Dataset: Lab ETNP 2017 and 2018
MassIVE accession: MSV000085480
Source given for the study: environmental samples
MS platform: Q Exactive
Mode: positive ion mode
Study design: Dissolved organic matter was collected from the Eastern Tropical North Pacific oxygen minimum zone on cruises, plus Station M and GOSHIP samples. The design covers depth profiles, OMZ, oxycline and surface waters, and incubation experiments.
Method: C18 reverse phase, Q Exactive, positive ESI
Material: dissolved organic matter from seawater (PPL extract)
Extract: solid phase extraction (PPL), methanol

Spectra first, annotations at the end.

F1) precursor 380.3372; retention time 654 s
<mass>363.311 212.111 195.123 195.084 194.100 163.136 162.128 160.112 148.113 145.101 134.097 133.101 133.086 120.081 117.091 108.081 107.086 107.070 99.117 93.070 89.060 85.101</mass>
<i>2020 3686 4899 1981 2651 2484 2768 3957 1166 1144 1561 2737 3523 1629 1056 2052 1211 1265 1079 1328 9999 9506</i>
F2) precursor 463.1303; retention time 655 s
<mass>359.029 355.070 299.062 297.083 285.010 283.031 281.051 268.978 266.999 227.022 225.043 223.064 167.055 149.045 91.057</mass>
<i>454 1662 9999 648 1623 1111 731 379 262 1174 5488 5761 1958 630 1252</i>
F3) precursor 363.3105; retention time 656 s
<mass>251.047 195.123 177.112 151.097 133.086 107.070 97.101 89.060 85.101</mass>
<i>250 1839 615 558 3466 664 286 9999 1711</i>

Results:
F1 (380.3372): The ion is C20H46NO5+. Confidence 1.00.
Assigned peaks: 85.101 = C6H13+ | 93.070 = C7H9+ | 99.117 = C7H15+ | 107.070 = C4H11O3+ | 107.086 = C8H11+ | 117.091 = C6H13O2+ | 133.101 = C10H13+ | 145.101 = C11H13+ | 162.128 = C11H16N+ | 163.136 = C11H17N+• | 195.123 = C8H19O5+ | 363.311 = C20H43O5+ loss of NH3
F2 (463.1303): The ion is C23H22F3N2O3S+.
Assigned peaks: 91.057 = C4H11S+ | 299.062 = C16H9F2N2O2+ | 359.029 = C17H9F2N2O3S+
F3 (363.3105): The ion is C20H43O5+. Confidence 1.00.
Assigned peaks: 85.101 = C6H13+ | 107.070 = C4H11O3+ | 151.097 = C6H15O4+ | 195.123 = C8H19O5+
